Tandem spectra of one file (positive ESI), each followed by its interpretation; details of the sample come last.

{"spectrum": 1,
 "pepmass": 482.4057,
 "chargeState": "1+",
 "msms": [[81.0699, 2], [83.0853, 2], [85.1013, 25, "C6H13+"], [89.0597, 100], [93.0699, 2], [95.0855, 6, "C7H11+"], [107.0856, 3], [109.1011, 3], [111.1168, 3], [119.0856, 2], [121.1012, 2], [123.0802, 2], [133.0858, 56], [135.1164, 2], [177.1122, 16], [195.1226, 2], [239.1479, 2], [271.2631, 3], [283.1746, 27, "C12H27O7+ (C13H29N lost)"], [315.2883, 3], [329.2822, 2], [347.2956, 3], [465.3191, 2], [465.3791, 29, "C25H53O7+ (NH3 lost)"]]}
Assignment: Ion C25H56NO7+, likely [M+NH4]+ of C25H52O7; structure open. Likely class: Organooxygen compounds. RT = 401 s.
Structure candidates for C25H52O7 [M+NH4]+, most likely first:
- CCCCCCCCCCCCCOCCOCCOCCOCCOCCOCCO, p=0.30
- CC(C)CCCCCCCCCCOCCOCCOCCOCCOCCOCCO, p=0.09
- something else, p=0.61

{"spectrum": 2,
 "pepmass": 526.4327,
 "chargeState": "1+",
 "msms": [[81.0700, 2], [83.0856, 3], [85.1013, 26, "C6H13+"], [87.0440, 4, "C4H7O2+"], [89.0597, 100], [95.0856, 2], [97.1011, 3], [99.1166, 3], [109.1010, 2], [117.0909, 2], [133.0859, 55], [177.1120, 14], [221.1383, 2], [239.1481, 2], [271.2629, 3], [283.1745, 3], [315.2885, 3], [327.2004, 12, "C14H31O8+ (C13H29N lost)"], [509.4055, 15, "C27H57O8+ (NH3 lost)"], [526.4310, 4, "precursor"]]}
Assignment: Ion C27H60NO8+, likely [M+NH4]+ of C27H56O8; structure open. Likely class: Organooxygen compounds. RT = 401 s.
Structure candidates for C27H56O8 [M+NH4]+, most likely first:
- CCCCCCCCCCCCCOCCOCCOCCOCCOCCOCCOCCO, p=0.19
- CCCCCCCCCCCC(C)OCCOCCOCCOCCOCCOCCOCCO (in silico), p=0.10
- something else, p=0.71

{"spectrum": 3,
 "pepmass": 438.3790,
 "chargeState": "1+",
 "msms": [[81.0699, 2], [83.0854, 2], [85.1012, 28, "C6H13+"], [89.0597, 100], [93.0698, 4], [95.0853, 3], [99.1165, 3], [111.1166, 2], [113.1320, 3], [117.0911, 2], [133.0858, 61], [151.0963, 4], [177.1117, 12], [195.1221, 4, "C8H19O5+"], [239.1490, 38, "C10H23O6+ (C13H29N lost)"], [421.3522, 31, "C23H49O6+ (NH3 lost)"]]}
Assignment: Ion C23H52NO6+, likely [M+NH4]+ of C23H48O6; structure open. RT = 402 s.
Structure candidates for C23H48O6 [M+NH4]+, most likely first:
- 2-[2-[2-[2-(2-tridecoxyethoxy)ethoxy]ethoxy]ethoxy]ethanol, CCCCCCCCCCCCCOCCOCCOCCOCCOCCO, p=0.30
- something else, p=0.70

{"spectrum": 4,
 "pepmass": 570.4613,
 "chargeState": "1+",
 "msms": [[81.0700, 4, "C6H9+"], [83.0856, 2], [85.1013, 23, "C6H13+"], [87.0442, 5, "C4H7O2+"], [89.0597, 100, "C4H9O2+"], [93.0700, 3], [95.0855, 3], [97.1012, 3], [99.1168, 3], [107.0704, 3], [109.1015, 2], [117.0908, 5, "C6H13O2+"], [119.0854, 3], [121.1011, 3], [127.1484, 2], [133.0858, 51], [135.1175, 4], [145.1011, 3], [147.1165, 3], [149.0959, 3], [163.1113, 3], [177.1123, 14, "C8H17O4+"], [183.2101, 3], [271.2619, 3], [315.2907, 3], [371.2275, 10, "C16H35O9+ (C13H29N lost)"], [409.3103, 2], [553.4318, 10, "C29H61O9+ (NH3 lost)"]]}
Assignment: Ion C29H64NO9+, likely [M+NH4]+ of C29H60O9; structure open. Likely class: Organooxygen compounds. RT = 402 s.
Structure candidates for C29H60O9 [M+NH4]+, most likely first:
- CCCCCCCCCCCCCOCCOCCOCCOCCOCCOCCOCCOCCO, p=0.30
- CC(C)CCCCCCCCCCOCCOCCOCCOCCOCCOCCOCCOCCO, p=0.07
- something else, p=0.63

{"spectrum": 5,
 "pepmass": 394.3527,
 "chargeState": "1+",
 "msms": [[76.9615, 2], [85.1012, 30, "C6H13+"], [89.0597, 100], [99.1170, 3], [107.0703, 7, "C4H11O3+"], [133.0858, 44], [151.0962, 7, "C6H15O4+"], [177.1117, 12], [193.2057, 3], [195.1225, 68, "C8H19O5+ (C13H29N lost)"], [217.1374, 3], [355.0913, 3], [377.3265, 47, "C21H45O5+ (NH3 lost)"]]}
Assignment: Ion C21H48NO5+, likely [M+NH4]+ of C21H44O5; structure open. RT = 405 s.
Structure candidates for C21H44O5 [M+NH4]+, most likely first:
- 2-[2-[2-(2-tridecoxyethoxy)ethoxy]ethoxy]ethanol, CCCCCCCCCCCCCOCCOCCOCCOCCO, p=0.13
- 2-[2-[2-(2-tridecan-7-yloxyethoxy)ethoxy]ethoxy]ethanol, CCCCCCC(CCCCCC)OCCOCCOCCOCCO, p=0.06
- CCCCCCCCCCCC(C)OCCOCCOCCOCCO (in silico), p=0.04
- something else, p=0.77

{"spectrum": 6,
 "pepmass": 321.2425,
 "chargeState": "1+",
 "msms": [[79.0540, 3, "C6H7+"], [81.0337, 2, "C5H5O+"], [81.0701, 7, "C6H9+"], [93.0698, 4, "C7H9+"], [95.0491, 10, "C6H7O+"], [95.0854, 6, "C7H11+"], [99.0804, 2, "C6H11O+"], [105.0699, 3, "C8H9+"], [107.0854, 3, "C8H11+"], [109.1010, 3, "C8H13+"], [119.0854, 3, "C9H11+"], [121.1010, 2], [123.0805, 3], [125.0960, 2], [131.0861, 2, "C10H11+ (C10H22O3 lost)"], [133.1009, 2], [135.0799, 2], [145.1010, 4, "C11H13+ (C9H20O3 lost)"], [147.0805, 3, "C10H11O+ (C10H22O2 lost)"], [149.0962, 3, "C10H13O+ (C10H20O2 lost)"], [151.1116, 11, "C10H15O+ (C10H18O2 lost)"], [159.1166, 2, "C12H15+ (C8H18O3 lost)"], [163.1113, 5, "C11H15O+ (C9H18O2 lost)"], [165.1269, 5, "C11H17O+ (C9H16O2 lost)"], [177.1272, 4, "C12H17O+ (C8H16O2 lost)"], [275.1997, 8, "C18H27O2+ (C2H6O lost)"], [293.2112, 18, "C18H29O3+ (C2H4 lost)"], [321.2423, 100, "precursor"]]}
Assignment: Ion C20H33O3+, likely [M+H]+ of C20H32O3; structure open. RT = 405 s

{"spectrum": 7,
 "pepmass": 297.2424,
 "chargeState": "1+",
 "msms": [[79.0544, 43, "C6H7+"], [81.0700, 49, "C6H9+"], [83.0856, 32, "C6H11+"], [85.1013, 42, "C6H13+"], [91.0542, 6, "C7H7+"], [93.0699, 22, "C7H9+"], [95.0855, 100, "C7H11+"], [97.0648, 24, "C6H9O+"], [97.1009, 16, "C7H13+"], [105.0699, 4, "C8H9+ (C10H24O3 lost)"], [107.0854, 26, "C8H11+ (C10H22O3 lost)"], [109.1012, 64, "C8H13+ (C10H20O3 lost)"], [121.1011, 41], [123.1168, 17, "C9H15+ (C9H18O3 lost)"], [125.0597, 6, "C7H9O2+ (C11H24O lost)"], [131.0850, 5, "C10H11+ (C8H22O3 lost)"], [133.1023, 5], [135.1165, 34, "C10H15+ (C8H18O3 lost)"], [149.1324, 6, "C11H17+ (C7H16O3 lost)"], [159.1171, 6, "C12H15+ (C6H18O3 lost)"], [165.1641, 5, "C12H21+ (C6H12O3 lost)"], [183.1741, 43, "C12H23O+ (C6H10O2 lost)"], [233.2257, 15, "C17H29+ (CH2O2 + H2O lost)"], [243.2107, 7, "C18H27+ (3 H2O lost)"], [251.2371, 36, "C17H31O+ (CH2O2 lost)"], [261.2208, 8, "C18H29O+ (2 H2O lost)"], [279.2317, 98, "C18H31O2+ (H2O lost)"], [297.2419, 21, "precursor"]]}
Assignment: The ion is C18H33O3+. RT = 408 s

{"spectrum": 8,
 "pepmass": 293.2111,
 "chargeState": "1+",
 "msms": [[79.0543, 9, "C6H7+"], [81.0339, 5, "C5H5O+"], [81.0701, 16, "C6H9+"], [91.0543, 5, "C7H7+"], [93.0698, 10, "C7H9+"], [95.0491, 15, "C6H7O+ (C12H22O2 lost)"], [95.0855, 15, "C7H11+ (C11H18O3 lost)"], [99.0806, 6, "C6H11O+ (C12H18O2 lost)"], [107.0855, 7, "C8H11+ (C10H18O3 lost)"], [109.0650, 6, "C7H9O+ (C11H20O2 lost)"], [109.1010, 10, "C8H13+ (C10H16O3 lost)"], [119.0854, 8, "C9H11+ (C9H18O3 lost)"], [121.1010, 9], [123.0802, 6], [125.0597, 21, "C7H9O2+ (C11H20O lost)"], [131.0856, 7, "C10H11+ (C8H18O3 lost)"], [133.1011, 7], [135.0802, 8], [137.0962, 6, "C9H13O+ (C9H16O2 lost)"], [149.0239, 14], [149.0961, 11, "C10H13O+ (C8H16O2 lost)"], [151.1117, 59, "C10H15O+ (C8H14O2 lost)"], [153.0544, 5, "C8H9O3+ (C10H20 lost)"], [163.1114, 5, "C11H15O+ (C7H14O2 lost)"], [177.1271, 12, "C12H17O+ (C6H12O2 lost)"], [247.2050, 5, "C17H27O+ (CH2O2 lost)"], [275.2015, 15, "C18H27O2+ (H2O lost)"], [293.2111, 100, "precursor"]]}
Assignment: The ion is C18H29O3+. RT = 409 s

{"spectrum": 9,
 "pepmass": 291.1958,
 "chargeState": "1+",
 "msms": [[79.0544, 12, "C6H7+"], [81.0701, 10, "C6H9+"], [91.0541, 4], [93.0699, 13, "C7H9+ (C11H18O3 lost)"], [95.0854, 9, "C7H11+ (C11H16O3 lost)"], [97.1015, 5, "C7H13+ (C11H14O3 lost)"], [99.0801, 6, "C6H11O+ (C12H16O2 lost)"], [105.0699, 4], [107.0855, 17, "C8H11+ (C10H16O3 lost)"], [109.1011, 16, "C8H13+ (C10H14O3 lost)"], [111.0805, 4, "C7H11O+ (C11H16O2 lost)"], [125.0962, 10], [131.0854, 5, "C10H11+ (C8H16O3 lost)"], [133.1012, 4], [135.0802, 12], [145.1006, 3], [147.1169, 5, "C11H15+ (C7H12O3 lost)"], [151.1118, 16, "C10H15O+ (C8H12O2 lost)"], [165.0910, 100, "C10H13O2+ (C8H14O lost)"], [171.1011, 8, "C9H15O3+ (C9H12 lost)"], [171.1150, 4], [175.1108, 4, "C12H15O+ (C6H12O2 lost)"], [177.1271, 6, "C12H17O+ (C6H10O2 lost)"], [193.1224, 24, "C12H17O2+ (C6H10O lost)"], [245.1901, 21, "C17H25O+ (CH2O2 lost)"], [263.2002, 7, "C17H27O2+ (CO lost)"], [273.1848, 8, "C18H25O2+ (H2O lost)"], [291.1958, 31, "precursor"]]}
Assignment: The ion is C18H27O3+. RT = 417 s

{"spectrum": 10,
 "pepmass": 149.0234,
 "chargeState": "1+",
 "msms": [[81.0699, 1], [91.0542, 1], [93.0335, 2, "C6H5O+ (C2O2 lost)"], [93.0700, 4], [95.0492, 1], [95.0850, 1], [105.0335, 25, "C7H5O+ (CO2 lost)"], [107.0853, 5], [108.0444, 1], [111.0439, 2], [121.0284, 21, "C7H5O2+ (CO lost)"], [121.1010, 2], [131.0856, 2], [149.0233, 100, "precursor"]]}
Assignment: The ion is C8H5O3+. RT = 417 s

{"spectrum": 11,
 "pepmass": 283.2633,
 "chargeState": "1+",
 "msms": [[79.0543, 21, "C6H7+"], [81.0700, 78, "C6H9+"], [83.0491, 13], [83.0856, 97, "C6H11+"], [85.1012, 21, "C6H13+ (C12H22O2 lost)"], [93.0699, 59, "C7H9+ (C11H26O2 lost)"], [95.0855, 78, "C7H11+ (C11H24O2 lost)"], [97.0647, 47, "C6H9O+ (C12H26O lost)"], [97.1011, 80, "C7H13+ (C11H22O2 lost)"], [99.0805, 10, "C6H11O+ (C12H24O lost)"], [101.0598, 10], [107.0855, 63, "C8H11+ (C10H24O2 lost)"], [109.1011, 41, "C8H13+ (C10H22O2 lost)"], [111.0804, 29, "C7H11O+ (C11H24O lost)"], [111.1167, 34, "C8H15+ (C10H20O2 lost)"], [121.1011, 87], [123.1165, 40, "C9H15+ (C9H20O2 lost)"], [125.0957, 13], [125.1321, 10], [135.1167, 96, "C10H15+ (C8H20O2 lost)"], [137.1327, 22, "C10H17+ (C8H18O2 lost)"], [139.1114, 17, "C9H15O+ (C9H20O lost)"], [149.1324, 62, "C11H17+ (C7H18O2 lost)"], [163.1483, 40], [177.1637, 16], [219.2107, 100, "C16H27+ (C2H8O2 lost)"], [237.2213, 74], [283.2626, 18, "precursor"]]}
Assignment: Tentative: FA 18:1 (C18H34O2, [M+H]+). RT = 418 s

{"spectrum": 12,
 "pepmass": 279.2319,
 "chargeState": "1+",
 "msms": [[79.0544, 14, "C6H7+"], [81.0700, 100, "C6H9+ (C12H22O2 lost)"], [83.0855, 8, "C6H11+ (C12H20O2 lost)"], [91.0542, 4], [93.0697, 20, "C7H9+ (C11H22O2 lost)"], [95.0492, 5], [95.0854, 94, "C7H11+ (C11H20O2 lost)"], [97.0647, 4, "C6H9O+ (C12H22O lost)"], [97.1011, 8, "C7H13+ (C11H18O2 lost)"], [105.0698, 4, "C8H9+ (C10H22O2 lost)"], [107.0855, 21, "C8H11+ (C10H20O2 lost)"], [109.1011, 42, "C8H13+ (C10H18O2 lost)"], [119.0853, 9, "C9H11+ (C9H20O2 lost)"], [121.1010, 17], [123.1165, 20, "C9H15+ (C9H16O2 lost)"], [131.0855, 11, "C10H11+ (C8H20O2 lost)"], [133.1012, 6], [135.1166, 12, "C10H15+ (C8H16O2 lost)"], [137.1323, 12, "C10H17+ (C8H14O2 lost)"], [145.1014, 8, "C11H13+ (C7H18O2 lost)"], [147.1167, 5, "C11H15+ (C7H16O2 lost)"], [149.0234, 9], [149.0961, 8, "C10H13O+ (C8H18O lost)"], [149.1325, 8, "C11H17+ (C7H14O2 lost)"], [151.1117, 5], [163.1131, 4], [173.1317, 10], [279.2328, 31, "precursor"]]}
Assignment: FA 18:3, C18H30O2, [M+H]+ (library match). RT = 421 s

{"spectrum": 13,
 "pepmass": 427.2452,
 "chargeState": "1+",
 "msms": [[109.1011, 2, "C8H13+"], [127.1116, 1, "C8H15O+"], [167.1042, 16, "C8H16NaO2+"], [171.0050, 2], [189.0157, 9, "C8H6NaO4+"], [301.1408, 10, "C16H22NaO4+ (C8H14O lost)"], [315.1202, 13, "C16H20NaO5+ (C8H16 lost)"], [315.1514, 1], [427.2453, 100, "precursor"]]}
Assignment: Ion C24H36NaO5+, likely [M+Na]+ of C24H36O5; structure open. Likely class: Benzene and substituted derivatives. RT = 429 s.
Structure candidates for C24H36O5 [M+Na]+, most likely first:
- CCCCC(CC)COC(=O)c1ccccc1C(=O)OCC(CC)CCC(C)=O (in silico), p=0.08
- 2-O-octanoyl 1-O-octyl benzene-1,2-dicarboxylate, CCCCCCCCOC(=O)c1ccccc1C(=O)OC(=O)CCCCCCC, p=0.05
- something else, p=0.87

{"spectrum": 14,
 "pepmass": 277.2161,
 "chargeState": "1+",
 "msms": [[79.0544, 33, "C6H7+ (C12H22O2 lost)"], [81.0337, 10, "C5H5O+ (C13H24O lost)"], [81.0700, 33, "C6H9+ (C12H20O2 lost)"], [83.0491, 6, "C5H7O+ (C13H22O lost)"], [83.0858, 9, "C6H11+ (C12H18O2 lost)"], [91.0542, 18, "C7H7+ (C11H22O2 lost)"], [93.0699, 61, "C7H9+ (C11H20O2 lost)"], [95.0492, 20, "C6H7O+ (C12H22O lost)"], [95.0855, 20, "C7H11+ (C11H18O2 lost)"], [105.0699, 20, "C8H9+ (C10H20O2 lost)"], [107.0855, 33, "C8H11+ (C10H18O2 lost)"], [109.1010, 9, "C8H13+ (C10H16O2 lost)"], [119.0853, 13, "C9H11+ (C9H18O2 lost)"], [121.1012, 16], [131.0854, 6, "C10H11+ (C8H18O2 lost)"], [133.1010, 17], [135.1170, 16, "C10H15+ (C8H14O2 lost)"], [145.1009, 5, "C11H13+ (C7H16O2 lost)"], [147.1169, 16, "C11H15+ (C7H14O2 lost)"], [149.1328, 12, "C11H17+ (C7H12O2 lost)"], [151.1121, 8, "C10H15O+ (C8H14O lost)"], [161.1324, 15, "C12H17+ (C6H12O2 lost)"], [163.1479, 8, "C12H19+ (C6H10O2 lost)"], [171.1164, 6], [175.1479, 6, "C13H19+ (C5H10O2 lost)"], [189.1268, 5, "C13H17O+ (C5H12O lost)"], [259.2049, 6, "C18H27O+ (H2O lost)"], [277.2161, 100, "precursor"]]}
Assignment: The ion is C18H29O2+. RT = 437 s

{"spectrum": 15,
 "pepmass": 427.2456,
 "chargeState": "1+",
 "msms": [[81.0700, 2, "C6H9+"], [83.0858, 1], [95.0855, 1], [135.1176, 1], [167.1043, 13, "C8H16NaO2+"], [171.0051, 1], [189.0156, 2, "C8H6NaO4+"], [227.0724, 1], [301.1416, 2, "C16H22NaO4+ (C8H14O lost)"], [315.0829, 1], [315.1204, 28, "C16H20NaO5+ (C8H16 lost)"], [427.2455, 100, "precursor"]]}
Assignment: Ion C24H36NaO5+, likely [M+Na]+ of C24H36O5; structure open. RT = 444 s.
Structure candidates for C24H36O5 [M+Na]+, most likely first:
- CCCCC(CC)COC(=O)c1ccccc1C(=O)OCC(CC)CCC(C)=O (in silico), p=0.08
- 2-O-octanoyl 1-O-octyl benzene-1,2-dicarboxylate, CCCCCCCCOC(=O)c1ccccc1C(=O)OC(=O)CCCCCCC, p=0.05
- something else, p=0.87

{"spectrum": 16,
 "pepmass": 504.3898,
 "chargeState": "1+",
 "msms": [[81.0701, 19, "C6H9+"], [83.0857, 79, "C6H11+"], [85.1013, 13, "C6H13+"], [95.0856, 24, "C7H11+"], [97.0651, 6, "C6H9O+"], [97.1012, 17, "C7H13+"], [100.9509, 6], [109.1013, 10, "C8H13+"], [111.0804, 50, "C7H11O+"], [123.1170, 12, "C9H15+"], [129.0907, 9, "C7H13O2+"], [137.1324, 7, "C10H17+"], [157.0860, 22, "C8H13O3+"], [169.1241, 6], [175.0962, 47, "C8H15O4+"], [213.1125, 52, "C11H17O4+"], [231.1229, 52, "C11H19O5+"], [296.3580, 6], [313.2736, 100, "C19H37O3+ (C8H17NO4 lost)"], [375.1727, 10], [469.3537, 50, "C27H49O6+ (H2O + NH3 lost)"]]}
Assignment: Ion C27H54NO7+, likely [M+NH4]+ of C27H50O7; structure open. RT = 451 s

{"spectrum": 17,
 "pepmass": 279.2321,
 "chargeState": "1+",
 "msms": [[79.0544, 31, "C6H7+"], [81.0701, 100, "C6H9+ (C12H22O2 lost)"], [83.0857, 39, "C6H11+ (C12H20O2 lost)"], [91.0541, 13, "C7H7+ (C11H24O2 lost)"], [93.0700, 70, "C7H9+ (C11H22O2 lost)"], [95.0855, 98, "C7H11+ (C11H20O2 lost)"], [97.0647, 17, "C6H9O+ (C12H22O lost)"], [97.1010, 14, "C7H13+ (C11H18O2 lost)"], [107.0856, 55, "C8H11+ (C10H20O2 lost)"], [109.1012, 57, "C8H13+ (C10H18O2 lost)"], [111.0807, 15, "C7H11O+ (C11H20O lost)"], [121.1013, 55], [123.1166, 20, "C9H15+ (C9H16O2 lost)"], [131.0857, 17, "C10H11+ (C8H20O2 lost)"], [133.1016, 13], [135.0802, 15], [135.1167, 67, "C10H15+ (C8H16O2 lost)"], [147.1171, 13, "C11H15+ (C7H16O2 lost)"], [149.0231, 15], [149.0960, 21, "C10H13O+ (C8H18O lost)"], [149.1325, 17, "C11H17+ (C7H14O2 lost)"], [153.1274, 62, "C10H17O+ (C8H14O lost)"], [163.1117, 15, "C11H15O+ (C7H16O lost)"], [219.2105, 13, "C16H27+ (C2H4O2 lost)"], [233.2269, 16, "C17H29+ (CH2O2 lost)"], [243.2105, 20, "C18H27+ (2 H2O lost)"], [261.2221, 33, "C18H29O+ (H2O lost)"], [279.2319, 75, "precursor"]]}
Assignment: The ion is C18H31O2+. Likely class: Fatty Acyls. RT = 452 s

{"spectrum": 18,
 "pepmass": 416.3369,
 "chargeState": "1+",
 "msms": [[79.0539, 6, "C6H7+"], [81.0700, 20, "C6H9+"], [83.0857, 14, "C6H11+"], [85.0650, 3], [85.1013, 18, "C6H13+"], [95.0855, 28, "C7H11+"], [97.0649, 100, "C6H9O+"], [97.1011, 9, "C7H13+"], [109.1010, 20, "C8H13+"], [113.0598, 6, "C6H9O2+"], [115.0755, 8, "C6H11O2+"], [119.0852, 6, "C9H11+"], [123.1167, 7, "C9H15+"], [125.0597, 92, "C7H9O2+"], [143.0703, 58, "C7H11O3+"], [197.8605, 3], [202.1044, 3], [215.8431, 3], [239.0098, 3], [239.2375, 11, "C16H31O+ (C7H15NO4 lost)"], [315.7043, 3], [381.3008, 4], [399.3112, 5, "C23H43O5+ (NH3 lost)"]]}
Assignment: The ion is C23H46NO5+. RT = 459 s

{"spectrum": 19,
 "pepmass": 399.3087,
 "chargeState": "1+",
 "msms": [[79.0545, 4, "C6H7+"], [81.0699, 15, "C6H9+"], [83.0858, 7, "C6H11+"], [85.0650, 6, "C5H9O+"], [85.1013, 7, "C6H13+"], [93.0702, 4], [95.0854, 22, "C7H11+"], [97.0648, 100, "C6H9O+"], [97.1012, 6, "C7H13+"], [101.0960, 3], [109.1010, 12, "C8H13+"], [115.0754, 22, "C6H11O2+"], [120.9240, 3], [123.1168, 7, "C9H15+"], [125.0596, 26, "C7H9O2+"], [143.0703, 9, "C7H11O3+"], [265.2068, 3], [267.2716, 4]]}
Assignment: Level 4: C23H42O5 | [M+H]+. RT = 462 s

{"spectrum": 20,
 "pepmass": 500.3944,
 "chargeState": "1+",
 "msms": [[79.0543, 11, "C6H7+"], [81.0700, 53, "C6H9+"], [83.0494, 10, "C5H7O+"], [83.9625, 6], [95.0855, 14, "C7H11+"], [101.0596, 22, "C5H9O2+"], [101.0654, 5], [107.0854, 6, "C8H11+"], [109.1013, 20, "C8H13+"], [119.0853, 7, "C9H11+"], [121.1018, 6], [123.1161, 6, "C9H15+"], [127.0752, 9, "C7H11O2+"], [129.0543, 12, "C6H9O3+"], [131.0860, 10, "C10H11+"], [135.1165, 5, "C10H15+"], [145.1012, 7, "C11H13+"], [149.0961, 23, "C10H13O+"], [163.1117, 16, "C11H15O+"], [165.0901, 7, "C10H13O2+"], [167.1068, 58, "C10H15O2+"], [179.1066, 9, "C11H15O2+"], [191.1070, 37, "C12H15O2+"], [197.1177, 7, "C11H17O3+"], [209.1174, 100, "C12H17O3+"], [227.1285, 13, "C12H19O4+"], [229.1434, 7, "C12H21O4+"], [465.3571, 45, "C28H49O5+ (H2O + NH3 lost)"]]}
Assignment: Ion C28H54NO6+, likely [M+NH4]+ of C28H50O6; structure open. RT = 468 s

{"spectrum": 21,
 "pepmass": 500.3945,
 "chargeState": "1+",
 "msms": [[81.0700, 45, "C6H9+"], [83.0492, 10, "C5H7O+"], [95.0856, 9, "C7H11+"], [97.0651, 5, "C6H9O+"], [101.0598, 18, "C5H9O2+"], [105.0700, 5, "C8H9+"], [107.0858, 8, "C8H11+"], [109.1014, 7, "C8H13+"], [119.0854, 14, "C9H11+"], [120.0616, 5], [121.1011, 6], [125.0596, 6, "C7H9O2+"], [129.0546, 11, "C6H9O3+"], [131.0859, 6, "C10H11+"], [145.1010, 10, "C11H13+"], [149.0962, 20, "C10H13O+"], [163.1116, 17, "C11H15O+"], [167.1067, 53, "C10H15O2+"], [168.0152, 4], [181.1225, 7, "C11H17O2+"], [191.1063, 36, "C12H15O2+"], [209.1171, 100, "C12H17O3+"], [227.1277, 14, "C12H19O4+"], [405.6587, 5], [465.3564, 28, "C28H49O5+ (H2O + NH3 lost)"]]}
Assignment: Ion C28H54NO6+, likely [M+NH4]+ of C28H50O6; structure open. RT = 477 s

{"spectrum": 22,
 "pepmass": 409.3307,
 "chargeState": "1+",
 "msms": [[79.0543, 5, "C6H7+"], [81.0701, 14, "C6H9+"], [83.0856, 6, "C6H11+"], [91.0542, 11, "C7H7+"], [93.0699, 36, "C7H9+"], [95.0491, 9, "C6H7O+"], [95.0856, 19, "C7H11+"], [97.1013, 5, "C7H13+"], [107.0855, 14, "C8H11+"], [109.0647, 25, "C7H9O+"], [109.1014, 7, "C8H13+"], [111.0804, 71, "C7H11O+"], [119.0500, 3], [125.0958, 13], [135.0800, 6], [153.0909, 100, "C9H13O2+"], [210.7727, 3], [234.0749, 3], [239.2373, 4, "C16H31O+ (C9H14O3 lost)"], [240.2160, 4], [409.3340, 22, "precursor"]]}
Assignment: The ion is C25H45O4+. RT = 482 s

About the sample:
Organism listed for the study: Homo sapiens
Mass spectrometer: Q Exactive
Setting: house
Extract: ethanol
Material: surface swab
Study: Homechem LCMS data
Tags: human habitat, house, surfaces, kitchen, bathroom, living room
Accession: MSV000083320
